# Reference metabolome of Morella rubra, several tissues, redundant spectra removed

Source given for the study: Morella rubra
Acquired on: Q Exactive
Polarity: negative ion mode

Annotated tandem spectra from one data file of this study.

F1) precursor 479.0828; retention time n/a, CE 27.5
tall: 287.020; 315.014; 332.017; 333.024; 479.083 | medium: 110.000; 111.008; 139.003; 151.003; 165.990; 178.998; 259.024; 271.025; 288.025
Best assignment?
Ion C21H19O13-, likely [M-H]- of C21H20O13; structure open. Likely class: Flavonoids. (p = 0.99).
Assigned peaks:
259.024 C13H7O6-
332.017 C15H8O9-•
479.083 C21H19O13- (precursor)

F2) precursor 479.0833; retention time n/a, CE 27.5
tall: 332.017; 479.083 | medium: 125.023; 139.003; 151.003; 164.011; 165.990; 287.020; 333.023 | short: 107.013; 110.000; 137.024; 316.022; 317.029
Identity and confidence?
Ion C21H19O13-, likely [M-H]- of C21H20O13; structure open. Likely class: Flavonoids. (p = 0.96).
Assigned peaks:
137.024 C7H5O3-
316.022 C15H8O8-•
332.017 C15H8O9-•
479.083 C21H19O13- (precursor)

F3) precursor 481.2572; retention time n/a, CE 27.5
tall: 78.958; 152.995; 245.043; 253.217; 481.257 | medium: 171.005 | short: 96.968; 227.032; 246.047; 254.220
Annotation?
lysophosphatidylglycerol; LPG 16:1; C22H43O9P; [M-H]-.
Assigned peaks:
245.043 C6H14O8P-
253.217 C16H29O2-
481.257 C22H42O9P- (precursor)

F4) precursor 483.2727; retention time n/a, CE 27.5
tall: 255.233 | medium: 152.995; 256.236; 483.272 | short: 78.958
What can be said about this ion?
Level 3: LPG 16:0 | C22H45O9P | [M-H]-.
Assigned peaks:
255.233 C16H31O2-
483.272 C22H44O9P- (precursor)

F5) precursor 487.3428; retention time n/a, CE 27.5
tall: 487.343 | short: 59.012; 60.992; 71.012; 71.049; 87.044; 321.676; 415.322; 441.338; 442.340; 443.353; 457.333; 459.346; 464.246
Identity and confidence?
Ion formula C30H47O5-; adduct and structure open. (p = 0.98).
Assigned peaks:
71.049 C4H7O-
415.322 C27H43O3-
441.338 C29H45O3-
443.353 C29H47O3-
457.333 C29H45O4-
487.343 C30H47O5- (precursor)

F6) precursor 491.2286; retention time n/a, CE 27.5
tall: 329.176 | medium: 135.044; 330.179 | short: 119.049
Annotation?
Ion C26H35O9-, likely [M-H]- of C26H36O9; structure open. (p = 0.99).
Assigned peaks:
329.176 C20H25O4-

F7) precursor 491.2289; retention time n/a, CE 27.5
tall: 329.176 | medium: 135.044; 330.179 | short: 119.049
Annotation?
Ion C26H35O9-, likely [M-H]- of C26H36O9; structure open. (p = 0.99).
Assigned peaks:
329.176 C20H25O4-

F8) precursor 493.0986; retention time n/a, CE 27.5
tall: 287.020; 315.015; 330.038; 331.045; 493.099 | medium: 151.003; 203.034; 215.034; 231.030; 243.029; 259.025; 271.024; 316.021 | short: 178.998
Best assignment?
Ion C22H21O13-, likely [M-H]- of C22H22O13; structure open. Likely class: Flavonoids. (p = 0.99).
Possible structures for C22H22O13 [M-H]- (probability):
Laricitrin 3-O-glucoside, COc1cc(-c2oc3cc(O)cc(O)c3c(=O)c2OC2OC(CO)C(O)C(O)C2O)cc(O)c1O, p=0.43
something else, p=0.57
Assigned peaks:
203.034 C11H7O4-
231.030 C12H7O5-
243.029 C13H7O5-
259.025 C13H7O6-
330.038 C16H10O8-•
493.099 C22H21O13- (precursor)

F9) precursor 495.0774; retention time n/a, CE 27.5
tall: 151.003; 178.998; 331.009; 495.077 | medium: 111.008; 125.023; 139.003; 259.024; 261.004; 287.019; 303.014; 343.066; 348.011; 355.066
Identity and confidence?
Ion C21H19O14-, likely [M-H]- of C21H20O14; structure open. (p = 0.94).
Assigned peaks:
259.024 C13H7O6-
355.066 C15H15O10-
495.077 C21H19O14- (precursor)

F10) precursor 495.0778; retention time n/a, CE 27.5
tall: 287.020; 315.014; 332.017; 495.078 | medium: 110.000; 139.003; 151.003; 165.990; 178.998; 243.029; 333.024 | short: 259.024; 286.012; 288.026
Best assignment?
Ion C21H19O14-, likely [M-H]- of C21H20O14; structure open. Likely class: Flavonoids. (p = 1.00).
Assigned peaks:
243.029 C13H7O5-
259.024 C13H7O6-
332.017 C15H8O9-•
495.078 C21H19O14- (precursor)

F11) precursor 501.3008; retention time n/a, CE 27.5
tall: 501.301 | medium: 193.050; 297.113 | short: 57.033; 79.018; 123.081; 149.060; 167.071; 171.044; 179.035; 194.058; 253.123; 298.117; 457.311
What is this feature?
Ion formula C33H41O4-; adduct and structure open. (p = 0.95).
Assigned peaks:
167.071 C9H11O3-
179.035 C9H7O4-
193.050 C10H9O4-
194.058 C10H10O4-•
253.123 C17H17O2-
297.113 C18H17O4-
457.311 C32H41O2-
501.301 C33H41O4- (precursor)

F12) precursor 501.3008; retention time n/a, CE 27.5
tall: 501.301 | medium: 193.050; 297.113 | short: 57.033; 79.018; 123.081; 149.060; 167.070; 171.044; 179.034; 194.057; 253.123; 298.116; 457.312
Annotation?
Ion formula C33H41O4-; adduct and structure open. (p = 0.95).
Assigned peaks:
179.034 C9H7O4-
193.050 C10H9O4-
253.123 C17H17O2-
297.113 C18H17O4-
457.312 C32H41O2-
501.301 C33H41O4- (precursor)

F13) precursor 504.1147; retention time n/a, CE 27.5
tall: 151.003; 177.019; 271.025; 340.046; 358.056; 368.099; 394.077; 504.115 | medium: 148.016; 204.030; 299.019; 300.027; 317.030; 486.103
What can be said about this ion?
Ion C23H22NO12-, likely [M-H]- of C23H23NO12; structure open. (p = 0.94).
Assigned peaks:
177.019 C9H5O4-
204.030 C10H6NO4-
300.027 C15H8O7-•
317.030 C15H9O8-
340.046 C17H10NO7-
358.056 C17H12NO8-
368.099 C16H18NO9-
394.077 C17H16NO10-
486.103 C23H20NO11-
504.115 C23H22NO12- (precursor)

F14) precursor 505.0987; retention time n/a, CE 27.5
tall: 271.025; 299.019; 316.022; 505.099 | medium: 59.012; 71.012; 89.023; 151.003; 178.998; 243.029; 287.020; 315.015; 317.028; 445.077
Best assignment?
Ion formula C23H21O13-; adduct and structure open. Likely class: Flavonoids. (p = 1.00).
Assigned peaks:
243.029 C13H7O5-
316.022 C15H8O8-•
445.077 C21H17O11-
505.099 C23H21O13- (precursor)

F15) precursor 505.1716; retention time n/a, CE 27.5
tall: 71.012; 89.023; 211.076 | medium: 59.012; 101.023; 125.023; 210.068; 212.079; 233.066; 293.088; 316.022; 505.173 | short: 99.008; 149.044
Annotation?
Not annotated.

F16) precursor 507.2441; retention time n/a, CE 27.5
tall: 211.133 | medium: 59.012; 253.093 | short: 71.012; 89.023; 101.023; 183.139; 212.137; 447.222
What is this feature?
Ion formula C23H39O12-; adduct and structure open. (p = 0.99).
Assigned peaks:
183.139 C11H19O2-
211.133 C12H19O3-
253.093 C9H17O8-

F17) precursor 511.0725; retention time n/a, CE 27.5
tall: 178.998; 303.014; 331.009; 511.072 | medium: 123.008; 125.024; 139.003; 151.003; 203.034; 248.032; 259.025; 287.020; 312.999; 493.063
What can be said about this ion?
Ion C21H19O15-, likely [M-H]- of C21H20O15; structure open. (p = 0.99).
Assigned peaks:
125.024 C6H5O3-
203.034 C11H7O4-
248.032 C12H8O6-•
259.025 C13H7O6-
493.063 C21H17O14-
511.072 C21H19O15- (precursor)

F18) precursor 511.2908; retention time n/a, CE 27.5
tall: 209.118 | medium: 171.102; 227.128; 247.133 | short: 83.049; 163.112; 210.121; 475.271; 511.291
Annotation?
Ion C27H43O9-, likely [M-H]- of C27H44O9; structure open. Likely class: Fatty Acyls. (p = 0.94).
Assigned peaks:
163.112 C11H15O-
171.102 C9H15O3-
209.118 C12H17O3-
227.128 C12H19O4-
247.133 C15H19O3-
511.291 C27H43O9- (precursor)

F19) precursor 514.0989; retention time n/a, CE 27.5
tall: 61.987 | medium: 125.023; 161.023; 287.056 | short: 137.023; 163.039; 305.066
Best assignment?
Unknown.

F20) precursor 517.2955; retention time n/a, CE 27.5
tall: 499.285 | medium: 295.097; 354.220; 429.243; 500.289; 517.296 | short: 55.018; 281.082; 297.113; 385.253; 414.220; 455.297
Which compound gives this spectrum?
Ion C33H41O5-, likely [M-H]- of C33H42O5; structure open. (p = 0.97).
Assigned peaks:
281.082 C17H13O4-
295.097 C18H15O4-
354.220 C23H30O3-•
385.253 C28H33O-
429.243 C29H33O3-
499.285 C33H39O4-
517.296 C33H41O5- (precursor)

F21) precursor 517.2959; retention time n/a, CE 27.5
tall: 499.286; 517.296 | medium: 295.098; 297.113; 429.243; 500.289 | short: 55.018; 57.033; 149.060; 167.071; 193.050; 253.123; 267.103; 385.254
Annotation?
Ion C33H41O5-, likely [M-H]- of C33H42O5; structure open. (p = 0.99).
Assigned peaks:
149.060 C9H9O2-
167.071 C9H11O3-
193.050 C10H9O4-
253.123 C17H17O2-
267.103 C17H15O3-
295.098 C18H15O4-
297.113 C18H17O4-
385.254 C28H33O-
429.243 C29H33O3-
499.286 C33H39O4-
517.296 C33H41O5- (precursor)

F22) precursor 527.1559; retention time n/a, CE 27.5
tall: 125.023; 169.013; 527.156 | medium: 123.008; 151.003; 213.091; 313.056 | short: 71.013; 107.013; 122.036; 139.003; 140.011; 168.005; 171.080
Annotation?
Ion formula C27H27O11-; adduct and structure open. (p = 0.97).
Assigned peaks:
169.013 C7H5O5-
213.091 C14H13O2-
313.056 C13H13O9-
527.156 C27H27O11- (precursor)

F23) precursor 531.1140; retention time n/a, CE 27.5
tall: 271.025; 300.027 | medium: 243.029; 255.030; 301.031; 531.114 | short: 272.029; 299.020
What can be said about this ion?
Ion C25H23O13-, likely [M-H]- of C25H24O13; structure open. Likely class: Flavonoids. (p = 1.00).
Assigned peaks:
243.029 C13H7O5-
300.027 C15H8O7-•
531.114 C25H23O13- (precursor)

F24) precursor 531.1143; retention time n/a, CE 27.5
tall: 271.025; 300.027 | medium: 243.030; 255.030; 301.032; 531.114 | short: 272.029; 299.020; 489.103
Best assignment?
Ion C25H23O13-, likely [M-H]- of C25H24O13; structure open. Likely class: Flavonoids. (p = 1.00).
Assigned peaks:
243.030 C13H7O5-
300.027 C15H8O7-•
489.103 C23H21O12-
531.114 C25H23O13- (precursor)

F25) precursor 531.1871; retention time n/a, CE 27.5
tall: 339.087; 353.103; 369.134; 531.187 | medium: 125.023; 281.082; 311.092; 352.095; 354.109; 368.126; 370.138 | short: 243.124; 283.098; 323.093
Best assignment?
Ion C27H31O11-, likely [M-H]- of C27H32O11; structure open. (p = 0.96).
Possible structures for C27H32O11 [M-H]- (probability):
Phyllamyricoside C, COc1cc(-c2c(C)c(CO)c(OC3OC(CO)C(O)C(O)C3O)c3cc(OC)c(OC)cc23)ccc1O, p=0.20
something else, p=0.80
Assigned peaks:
243.124 C12H19O5-
281.082 C17H13O4-
283.098 C17H15O4-
311.092 C18H15O5-
323.093 C19H15O5-
339.087 C19H15O6-
353.103 C20H17O6-
368.126 C21H20O6-•
369.134 C21H21O6-
531.187 C27H31O11- (precursor)

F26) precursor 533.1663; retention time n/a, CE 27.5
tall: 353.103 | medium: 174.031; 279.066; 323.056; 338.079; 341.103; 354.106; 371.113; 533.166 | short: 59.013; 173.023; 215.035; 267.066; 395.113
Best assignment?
Ion C26H29O12-, likely [M-H]- of C26H30O12; structure open. Likely class: 2-arylbenzofuran flavonoids. (p = 0.94).
Possible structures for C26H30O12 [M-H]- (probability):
COc1cc(C2Oc3c(OC)cc(C=CC(=O)OC4OC(CO)C(O)C(O)C4O)cc3C2CO)ccc1O (in silico), p=0.13
something else, p=0.87
Assigned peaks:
215.035 C12H7O4-
267.066 C16H11O4-
279.066 C17H11O4-
323.056 C18H11O6-
338.079 C19H14O6-•
341.103 C19H17O6-
353.103 C20H17O6-
371.113 C20H19O7-
395.113 C22H19O7-
533.166 C26H29O12- (precursor)

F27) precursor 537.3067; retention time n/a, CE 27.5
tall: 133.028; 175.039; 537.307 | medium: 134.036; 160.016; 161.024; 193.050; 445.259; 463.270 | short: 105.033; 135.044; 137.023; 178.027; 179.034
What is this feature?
Ion formula C29H45O9-; adduct and structure open. (p = 0.97).
Assigned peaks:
134.036 C8H6O2-•
135.044 C8H7O2-
161.024 C9H5O3-
175.039 C10H7O3-
178.027 C9H6O4-•
193.050 C10H9O4-
445.259 C26H37O6-
463.270 C26H39O7-
537.307 C29H45O9- (precursor)

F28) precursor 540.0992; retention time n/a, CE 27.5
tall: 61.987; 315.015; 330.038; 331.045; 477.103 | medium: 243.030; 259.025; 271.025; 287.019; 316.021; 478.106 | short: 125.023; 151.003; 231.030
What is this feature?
No annotation.

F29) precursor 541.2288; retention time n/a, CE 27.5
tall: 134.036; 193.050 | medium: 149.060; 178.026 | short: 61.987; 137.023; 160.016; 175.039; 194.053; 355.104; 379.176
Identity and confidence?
Ion formula C26H37O12-; adduct and structure open. (p = 0.98).
Assigned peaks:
175.039 C10H7O3-
178.026 C9H6O4-•
193.050 C10H9O4-
355.104 C16H19O9-

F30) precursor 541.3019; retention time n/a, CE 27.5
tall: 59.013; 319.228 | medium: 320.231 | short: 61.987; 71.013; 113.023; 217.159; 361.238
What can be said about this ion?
Not annotated.

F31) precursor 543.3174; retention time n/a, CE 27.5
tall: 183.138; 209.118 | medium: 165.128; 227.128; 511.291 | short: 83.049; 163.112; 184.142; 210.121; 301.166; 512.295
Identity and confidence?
Ion C28H47O10-, likely [M-H]- of C28H48O10; structure open. (p = 0.97).
Assigned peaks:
165.128 C11H17O-
183.138 C11H19O2-
209.118 C12H17O3-
227.128 C12H19O4-
301.166 C15H25O6-
511.291 C27H43O9-

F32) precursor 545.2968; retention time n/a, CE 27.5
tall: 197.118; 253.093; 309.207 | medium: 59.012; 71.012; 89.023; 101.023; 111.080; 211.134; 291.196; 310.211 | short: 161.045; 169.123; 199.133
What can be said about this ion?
Ion formula C27H45O11-; adduct and structure open. (p = 0.96).
Assigned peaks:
169.123 C10H17O2-
197.118 C11H17O3-
199.133 C11H19O3-
211.134 C12H19O3-
253.093 C9H17O8-
291.196 C18H27O3-
309.207 C18H29O4-

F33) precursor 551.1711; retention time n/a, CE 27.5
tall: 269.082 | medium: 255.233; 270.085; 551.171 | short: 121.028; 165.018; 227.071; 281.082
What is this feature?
Ion C33H27O8-, likely [M-H]- of C33H28O8; structure open. (p = 0.93).
Possible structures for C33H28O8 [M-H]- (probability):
Cc1c(O)c(Cc2c(O)c(C)c3c(c2O)C(=O)CC(c2ccccc2)O3)c(O)c2c1OC(c1ccccc1)CC2=O, p=0.12
Cc1c(O)c(Cc2c(O)c(C)c(O)c3c2OC(c2ccccc2)CC3=O)c2c(c1O)C(=O)CC(c1ccccc1)O2, p=0.10
COc1cc(O)c(Cc2c(O)cc(OC)c(C(=O)C=Cc3ccccc3)c2O)c(O)c1C(=O)C=Cc1ccccc1, p=0.04
something else, p=0.74
Assigned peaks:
227.071 C14H11O3-
269.082 C16H13O4-
281.082 C17H13O4-
551.171 C33H27O8- (precursor)
